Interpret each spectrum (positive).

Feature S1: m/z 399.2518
# strong (>10%)
57.034 [C3H5O+] 67.055 [C5H7+] 79.054 [C6H7+] 81.070 [C6H9+] 85.065 [C5H9O+] 91.054 [C7H7+] 93.070 [C7H9+] 95.085 [C7H11+] 105.070 [C8H9+] 107.085 [C8H11+] 109.065 [C7H9O+] 111.080 [C7H11O+] 117.070 [C9H9+] 119.085 [C9H11+] 129.070 [C10H9+] 131.085 [C10H11+] 133.101 [C10H13+] 135.080 [C9H11O+] 141.069 [C11H9+] 143.085 [C11H11+] 145.101 [C11H13+] 155.085 [C12H11+] 157.101 [C12H13+] 159.116 [C12H15+] 169.101 [C13H13+] 171.117 [C13H15+] 184.073 [C9H12O4+•] 399.255 [C25H35O4+ (precursor)]
Annotation: Ion formula C25H35O4+; adduct and structure open. RT = 6.1 min

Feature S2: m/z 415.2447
# strong (>10%)
119.085 [C9H11+] 415.245 [C23H36NaO5+ (precursor)]
Annotation: Ion formula C23H36NaO5+; adduct and structure open. This ion alone may not settle the call. RT = 5.8 min

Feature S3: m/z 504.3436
# strong (>10%)
62.060 [C2H8NO+] 81.070 [C6H9+] 86.096 [C5H12N+] 104.107 [C5H14NO+] 125.000 [C2H6O4P+] 184.073 [C5H15NO4P+] 240.099 [C8H19NO5P+] 363.289 [C23H39O3+ loss of C3H12NO3P] 504.341 [C26H51NO6P+ (precursor)]
# weak (<10%)
60.081 [C3H10N+] 79.055 [C6H7+] 93.070 [C7H9+] 95.086 [C7H11+] 107.085 [C8H11+] 109.101 [C8H13+] 121.101 [C9H13+] 181.025 [C5H10O5P+] 271.979 332.292 479.332
Annotation: C26H51NO6P+; most likely C26H50NO6P as [M+H]+. No structure assigned. RT = 6.2 min

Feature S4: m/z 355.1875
# strong (>10%)
131.085 [C10H11+] 355.188 [C20H28NaO4+ (precursor)]
# weak (<10%)
55.055 [C4H7+] 67.054 [C5H7+] 71.086 [C5H11+] 79.054 [C6H7+] 81.070 [C6H9+] 91.054 [C7H7+] 93.070 [C7H9+] 95.085 [C7H11+] 99.080 [C6H11O+] 103.075 [C5H11O2+] 105.070 [C8H9+] 107.086 [C8H11+] 109.101 [C8H13+] 117.069 [C9H9+] 119.085 [C9H11+] 135.079 149.096 [C10H13O+] 155.999 159.116 [C12H15+ loss of C8H13NaO4] 169.102 184.071 187.982 209.134 255.213 262.225 323.198
Annotation: C20H28NaO4+; most likely C20H28O4 as [M+Na]+. No structure assigned. RT = 5.8 min

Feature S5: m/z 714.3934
# strong (>10%)
86.096 [C5H12N+] 146.981 [C2H5NaO4P+] 184.073 531.329 655.322 [C31H53NaO11P+ loss of C3H9N]
# weak (<10%)
81.070 [C6H9+] 104.107 [C5H14NO+] 124.999 185.077 195.062 [C8H12NaO4+] 337.272 [C21H37O3+] 532.330 593.874
Annotation: Ion formula C34H62NNaO11P+; adduct and structure open. RT = 6.3 min

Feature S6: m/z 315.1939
# strong (>10%)
67.054 [C5H7+] 79.054 [C6H7+] 81.033 [C5H5O+] 81.070 [C6H9+] 91.054 [C7H7+] 93.070 [C7H9+] 95.085 [C7H11+] 105.070 [C8H9+] 107.049 [C7H7O+] 115.039 [C5H7O3+] 117.070 [C9H9+ loss of C11H18O3] 119.086 [C9H11+ loss of C11H16O3] 131.085 [C10H11+ loss of C10H16O3] 133.065 [C9H9O+ loss of C11H18O2] 143.085 [C11H11+ loss of C9H16O3] 145.101 [C11H13+ loss of C9H14O3] 147.079 [C10H11O+ loss of C10H16O2] 147.116 [C11H15+ loss of C9H12O3] 157.101 [C12H13+ loss of C8H14O3] 167.070 [C9H11O3+ loss of C11H16] 185.132 [C14H17+ loss of C6H10O3] 193.086 [C11H13O3+ loss of C9H14] 241.158 [C17H21O+ loss of C3H6O2] 315.193 [C20H27O3+ (precursor)]
# weak (<10%)
87.044 [C4H7O2+] 129.070 [C10H9+ loss of C10H18O3] 133.101 [C10H13+ loss of C10H14O3] 161.059 [C10H9O2+ loss of C10H18O]
Annotation: Ion formula C20H27O3+; adduct and structure open. RT = 6.1 min

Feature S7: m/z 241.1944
# strong (>10%)
117.070 [C9H9+ loss of C9H16] 143.085 [C11H11+ loss of C7H14] 157.101 [C12H13+ loss of C6H12] 171.117 [C13H15+ loss of C5H10] 173.133 [C13H17+ loss of C5H8] 185.132 [C14H17+ loss of C4H8] 199.148 [C15H19+ loss of C3H6] 208.883 231.900 236.878 241.195 [C18H25+ (precursor)]
# weak (<10%)
55.055 [C4H7+ loss of C14H18] 69.070 [C5H9+ loss of C13H16] 69.909 71.049 95.086 [C7H11+ loss of C11H14] 129.053 129.069 [C10H9+ loss of C8H16] 131.085 [C10H11+ loss of C8H14] 147.116 [C11H15+ loss of C7H10] 159.117 [C12H15+ loss of C6H10] 161.132 [C12H17+ loss of C6H8] 181.046 190.872
Annotation: Ion formula C18H25+; adduct and structure open. RT = 5.6 min

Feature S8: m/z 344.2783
# strong (>10%)
55.055 [C4H7+] 67.054 [C5H7+] 71.086 [C5H11+] 81.070 [C6H9+] 83.086 [C6H11+] 93.070 [C7H9+] 97.101 [C7H13+] 99.080 [C6H11O+] 107.085 [C8H11+] 125.096 [C8H13O+] 135.080 [C9H11O+] 151.111 [C10H15O+ loss of C9H23NO3] 153.091 [C9H13O2+ loss of C10H25NO2] 161.132 [C12H17+ loss of C7H21NO4] 203.127 [C10H19O4+ loss of C9H19N] 256.003 277.215 [C18H29O2+ loss of CH9NO2] 309.241 [C19H33O3+ loss of H2O + NH3]
# weak (<10%)
79.054 [C6H7+] 95.085 [C7H11+] 109.101 [C8H13+] 121.101 [C9H13+] 145.101 [C11H13+ loss of C8H25NO4] 159.116 [C12H15+ loss of C7H23NO4] 163.111 [C11H15O+ loss of C8H23NO3] 185.117 [C10H17O3+ loss of C9H21NO] 259.205 [C18H27O+ loss of CH11NO3] 291.231 [C19H31O2+ loss of 2 H2O + NH3]
Annotation: Ion formula C19H38NO4+; adduct and structure open. Class: Fatty Acyls. RT = 6.2 min

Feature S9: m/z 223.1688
# strong (>10%)
67.054 [C5H7+ loss of C9H16O2] 79.054 [C6H7+ loss of C8H16O2] 81.070 [C6H9+ loss of C8H14O2] 93.070 [C7H9+ loss of C7H14O2] 95.085 [C7H11+ loss of C7H12O2] 107.086 [C8H11+ loss of C6H12O2] 109.101 [C8H13+ loss of C6H10O2] 121.101 [C9H13+ loss of C5H10O2] 187.148 [C14H19+ loss of 2 H2O] 223.167 [C14H23O2+ (precursor)]
# weak (<10%)
69.070 [C5H9+ loss of C9H14O2] 105.070 [C8H9+ loss of C6H14O2] 123.116 [C9H15+ loss of C5H8O2] 131.085 135.117 [C10H15+ loss of C4H8O2] 145.101 [C11H13+ loss of C3H10O2] 149.096 [C10H13O+ loss of C4H10O] 163.148 [C12H19+ loss of C2H4O2]
Annotation: Ion formula C14H23O2+; adduct and structure open. RT = 6.4 min

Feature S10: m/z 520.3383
# strong (>10%)
86.096 [C5H12N+] 104.107 [C5H14NO+] 184.073 [C5H15NO4P+]
# weak (<10%)
60.081 [C3H10N+] 125.000 [C2H6O4P+] 520.338 [C26H51NO7P+ (precursor)]
Annotation: [M+H]+ of LPC 18:2, C26H50NO7P (rule-based lipid annotation). RT = 6.2 min

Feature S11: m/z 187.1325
# strong (>10%)
67.054 [C5H7+ loss of C5H12O3] 109.101 [C8H13+ loss of C2H6O3] 173.117 [C9H17O3+ loss of CH2]
# weak (<10%)
59.049 [C3H7O+ loss of C7H12O2] 81.070 [C6H9+ loss of C4H10O3] 83.086 [C6H11+ loss of C4H8O3] 91.054 [C7H7+ loss of C3H12O3] 95.085 [C7H11+ loss of C3H8O3] 119.085 [C9H11+ loss of CH8O3] 137.096 [C9H13O+ loss of CH6O2] 155.106 [C9H15O2+ loss of CH4O]
Annotation: C10H19O3+; most likely C10H18O3 as [M+H]+. No structure assigned. RT = 5.8 min.
Ranked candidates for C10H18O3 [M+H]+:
  Methyl 9-oxononanoate, COC(=O)CCCCCCCC=O, p=0.18
  none of these, p=0.82

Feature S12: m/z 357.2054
# strong (>10%)
67.055 [C5H7+] 79.054 [C6H7+] 81.070 [C6H9+] 93.070 [C7H9+] 95.086 [C7H11+] 101.060 [C5H9O2+] 105.070 [C8H9+] 107.086 [C8H11+] 115.039 [C5H7O3+] 117.070 [C9H9+] 119.086 [C9H11+] 121.101 [C9H13+] 129.055 [C6H9O3+] 129.070 [C10H9+] 131.086 [C10H11+] 133.101 [C10H13+] 143.085 [C11H11+] 145.101 [C11H13+] 147.081 [C10H11O+] 159.117 [C12H15+ loss of C10H14O4] 171.117 [C13H15+ loss of C9H14O4] 185.133 [C14H17+ loss of C8H12O4] 227.179 [C17H23+ loss of C5H6O4] 307.205 325.215 339.195 [C22H27O3+ loss of H2O] 339.233 357.204 [C22H29O4+ (precursor)]
Annotation: Ion formula C22H29O4+; adduct and structure open. RT = 5.8 min

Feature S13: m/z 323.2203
# strong (>10%)
71.086 [C5H11+] 93.070 [C7H9+] 99.080 [C6H11O+] 111.044 [C6H7O2+] 111.080 [C7H11O+] 137.096 [C9H13O+ loss of C10H18O3] 167.106 [C10H15O2+ loss of C9H16O2] 175.111 [C12H15O+ loss of C7H16O3] 179.106 [C11H15O2+ loss of C8H16O2] 193.122 [C12H17O2+ loss of C7H14O2] 245.190 [C17H25O+ loss of C2H6O3] 263.201 [C17H27O2+ loss of C2H4O2] 273.184 [C18H25O2+ loss of CH6O2] 291.195 [C18H27O3+ loss of CH4O] 323.222 [C19H31O4+ (precursor)]
# weak (<10%)
55.018 [C3H3O+] 67.054 [C5H7+] 79.054 [C6H7+] 81.070 [C6H9+] 83.085 [C6H11+] 95.085 [C7H11+] 109.101 [C8H13+] 119.085 [C9H11+] 153.091 [C9H13O2+ loss of C10H18O2] 163.111 [C11H15O+ loss of C8H16O3] 165.090 [C10H13O2+ loss of C9H18O2] 195.101 [C11H15O3+ loss of C8H16O] 292.198
Annotation: Ion formula C19H31O4+; adduct and structure open. RT = 6.0 min

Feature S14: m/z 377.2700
# strong (>10%)
67.054 [C5H7+] 79.054 [C6H7+] 81.070 [C6H9+] 91.054 [C7H7+] 93.070 [C7H9+] 95.085 [C7H11+] 105.070 [C8H9+] 107.085 [C8H11+] 117.070 [C9H9+] 119.085 [C9H11+] 129.070 [C10H9+] 131.085 [C10H11+] 133.101 [C10H13+] 145.101 [C11H13+] 155.085 [C12H11+] 157.101 [C12H13+] 159.117 [C12H15+] 169.101 [C13H13+] 171.116 [C13H15+] 173.132 [C13H17+] 183.116 [C14H15+ loss of C9H22O4] 187.148 [C14H19+ loss of C9H18O4] 201.127 [C14H17O+ loss of C9H20O3] 201.163 [C15H21+ loss of C8H16O4] 243.210 [C18H27+ loss of C5H10O4] 267.210 [C20H27+ loss of C3H10O4] 285.221 [C20H29O+ loss of C3H8O3] 377.269 [C23H37O4+ (precursor)]
Annotation: Ion formula C23H37O4+; adduct and structure open. RT = 5.9 min

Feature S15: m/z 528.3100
# strong (>10%)
62.060 [C2H8NO+] 67.054 [C5H7+] 79.054 [C6H7+] 81.070 [C6H9+] 86.096 [C5H12N+] 91.054 [C7H7+] 93.070 [C7H9+] 95.085 [C7H11+] 98.984 [H4O4P+] 104.107 [C5H14NO+] 105.070 [C8H9+] 107.085 [C8H11+] 109.101 [C8H13+] 117.070 [C9H9+] 119.085 [C9H11+] 121.101 [C9H13+] 131.085 [C10H11+] 133.101 [C10H13+] 145.101 [C11H13+] 155.010 [C3H8O5P+] 173.132 [C13H17+] 184.073 [C5H15NO4P+] 356.294 [C24H38NO+ loss of C3H9O6P] 387.288 [C25H39O3+ loss of C2H8NO4P] 388.292
# weak (<10%)
143.085 [C11H11+] 159.117 [C12H15+] 173.020 [C3H10O6P+]
Annotation: Ion formula C27H47NO7P+; adduct and structure open. Class: Glycerophospholipids. RT = 6.1 min

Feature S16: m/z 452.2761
# strong (>10%)
62.060 [C2H8NO+] 86.096 [C5H12N+] 104.107 [C5H14NO+] 155.010 [C3H8O5P+] 184.073 [C5H15NO4P+] 311.257 [C19H35O3+ loss of C2H8NO4P] 312.261
# weak (<10%)
69.070 [C5H9+] 81.070 [C6H9+] 83.086 [C6H11+] 95.086 [C7H11+] 97.101 [C7H13+] 123.117 [C9H15+] 125.000 [C2H6O4P+] 135.117 [C10H15+] 183.005 [C4H8O6P+] 280.261
Annotation: Ion formula C21H43NO7P+; adduct and structure open. RT = 5.8 min

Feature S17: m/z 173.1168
# strong (>10%)
67.054 [C5H7+ loss of C4H10O3] 81.070 [C6H9+ loss of C3H8O3] 95.085 [C7H11+ loss of C2H6O3] 109.101 [C8H13+ loss of CH2O2 + H2O] 117.070 131.085 145.101 149.940 150.014
# weak (<10%)
55.055 [C4H7+ loss of C5H10O3] 59.049 [C3H7O+ loss of C6H10O2] 90.903 91.054 [C7H7+ loss of C2H10O3] 119.085 [C9H11+ loss of 3 H2O] 122.019 131.930 173.117 [C9H17O3+ (precursor)]
Annotation: C9H17O3+; most likely C9H16O3 as [M+H]+. No structure assigned. RT = 5.6 min

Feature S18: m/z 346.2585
# strong (>10%)
55.055 [C4H7+] 67.055 [C5H7+] 71.086 [C5H11+] 81.070 [C6H9+] 83.086 [C6H11+] 93.070 [C7H9+] 95.085 [C7H11+] 97.101 [C7H13+] 99.080 [C6H11O+] 107.085 [C8H11+] 125.096 [C8H13O+] 171.102 [C9H15O3+ loss of C9H21NO2] 189.112 [C9H17O4+ loss of C9H19NO] 277.216
# weak (<10%)
69.070 [C5H9+] 79.054 [C6H7+] 81.034 [C5H5O+] 91.054 [C7H7+] 105.070 [C8H9+] 109.101 [C8H13+] 119.085 [C9H11+] 121.101 [C9H13+] 129.070 [C10H9+] 133.101 [C10H13+] 135.080 [C9H11O+] 135.116 [C10H15+] 153.091 [C9H13O2+ loss of C9H23NO3] 161.132 [C12H17+ loss of C6H19NO5]
Annotation: Ion formula C18H36NO5+; adduct and structure open. RT = 5.8 min

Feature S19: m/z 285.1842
# strong (>10%)
57.070 [C4H9+] 67.054 [C5H7+] 81.070 [C6H9+] 117.070 [C9H9+ loss of C10H16O2] 129.070 [C10H9+ loss of C9H16O2] 131.086 [C10H11+ loss of C9H14O2] 141.070 [C11H9+ loss of C8H16O2] 143.085 [C11H11+ loss of C8H14O2] 145.101 [C11H13+ loss of C8H12O2] 155.085 [C12H11+ loss of C7H14O2] 157.101 [C12H13+ loss of C7H12O2] 169.101 [C13H13+ loss of C6H12O2] 171.116 [C13H15+ loss of C6H10O2] 173.096 [C12H13O+ loss of C7H12O] 173.132 [C13H17+ loss of C6H8O2] 183.117 [C14H15+ loss of C5H10O2] 185.132 [C14H17+ loss of C5H8O2] 187.111 [C13H15O+ loss of C6H10O] 197.132 [C15H17+ loss of C4H8O2] 201.127 [C14H17O+ loss of C5H8O] 211.148 [C16H19+ loss of C3H6O2] 215.143 [C15H19O+ loss of C4H6O] 241.194 [C18H25+ loss of CO2] 267.174 [C19H23O+ loss of H2O] 267.210 285.185 [C19H25O2+ (precursor)]
# weak (<10%)
93.070 [C7H9+ loss of C12H16O2] 201.163 [C15H21+ loss of C4H4O2]
Annotation: Ion formula C19H25O2+; adduct and structure open. RT = 6.0 min

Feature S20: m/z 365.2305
# strong (>10%)
71.086 [C5H11+] 79.054 [C6H7+] 81.070 [C6H9+] 95.085 [C7H11+] 99.080 [C6H11O+] 105.070 [C8H9+] 107.049 [C7H7O+] 109.065 [C7H9O+] 117.070 [C9H9+] 119.085 [C9H11+] 123.080 [C8H11O+] 131.049 [C9H7O+] 133.064 [C9H9O+] 139.111 [C9H15O+] 147.081 [C10H11O+] 151.075 [C9H11O2+] 155.085 [C12H11+] 165.127 [C11H17O+] 167.107 [C10H15O2+ loss of C11H18O3] 177.127 [C12H17O+ loss of C9H16O4] 199.111 [C14H15O+ loss of C7H18O4] 217.122 [C14H17O2+ loss of C7H16O3] 219.137 [C14H19O2+ loss of C7H14O3] 231.138 [C15H19O2+ loss of C6H14O3] 297.184 [C20H25O2+ loss of CH8O3] 315.194 [C20H27O3+ loss of CH6O2] 347.223 365.231 [C21H33O5+ (precursor)]
Annotation: Ion formula C21H33O5+; adduct and structure open. RT = 6.4 min

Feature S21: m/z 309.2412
# strong (>10%)
55.055 [C4H7+] 67.054 [C5H7+] 69.070 [C5H9+] 71.086 [C5H11+] 79.054 [C6H7+] 81.070 [C6H9+] 83.086 [C6H11+] 91.054 [C7H7+] 93.070 [C7H9+] 95.049 [C6H7O+] 95.085 [C7H11+] 97.101 [C7H13+] 99.080 [C6H11O+] 105.070 [C8H9+] 107.085 [C8H11+] 109.101 [C8H13+] 119.085 [C9H11+ loss of C10H22O3] 121.101 [C9H13+ loss of C10H20O3] 125.096 [C8H13O+ loss of C11H20O2] 133.101 [C10H13+ loss of C9H20O3] 135.116 [C10H15+ loss of C9H18O3] 147.116 [C11H15+ loss of C8H18O3] 149.132 [C11H17+ loss of C8H16O3] 151.111 [C10H15O+ loss of C9H18O2] 161.132 [C12H17+ loss of C7H16O3] 179.143 [C12H19O+ loss of C7H14O2] 203.127 277.215 [C18H29O2+ loss of CH4O]
Annotation: Ion formula C19H33O3+; adduct and structure open. RT = 6.3 min

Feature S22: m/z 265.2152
# strong (>10%)
67.054 [C5H7+ loss of C12H22O2] 69.070 [C5H9+ loss of C12H20O2] 81.070 [C6H9+ loss of C11H20O2] 83.086 [C6H11+ loss of C11H18O2] 93.070 [C7H9+ loss of C10H20O2] 95.085 [C7H11+ loss of C10H18O2] 107.085 [C8H11+ loss of C9H18O2] 109.101 [C8H13+ loss of C9H16O2] 121.101 [C9H13+ loss of C8H16O2] 123.080 [C8H11O+ loss of C9H18O] 123.117 [C9H15+ loss of C8H14O2] 131.086 [C10H11+ loss of C7H18O2] 135.117 [C10H15+ loss of C7H14O2] 181.101 265.216 [C17H29O2+ (precursor)]
# weak (<10%)
57.070 [C4H9+] 69.034 [C4H5O+ loss of C13H24O] 71.086 [C5H11+ loss of C12H18O2] 79.054 [C6H7+ loss of C11H22O2] 91.055 [C7H7+ loss of C10H22O2] 97.101 [C7H13+ loss of C10H16O2] 133.101 [C10H13+ loss of C7H16O2] 137.096 [C9H13O+ loss of C8H16O] 137.133 [C10H17+ loss of C7H12O2] 145.102 [C11H13+ loss of C6H16O2] 149.132 [C11H17+ loss of C6H12O2] 159.117 229.194 [C17H25+ loss of 2 H2O]
Annotation: Ion formula C17H29O2+; adduct and structure open. RT = 6.2 min

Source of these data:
Organism: Mus musculus
MS platform: Q Exactive
Study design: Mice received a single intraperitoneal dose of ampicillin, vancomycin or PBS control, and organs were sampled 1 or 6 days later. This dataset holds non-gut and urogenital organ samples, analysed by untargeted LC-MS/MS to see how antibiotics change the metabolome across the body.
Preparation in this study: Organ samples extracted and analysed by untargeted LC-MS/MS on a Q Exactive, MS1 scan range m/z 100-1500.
Sex: female
Project: ABX 3D Mouse Plates 22-28
Repository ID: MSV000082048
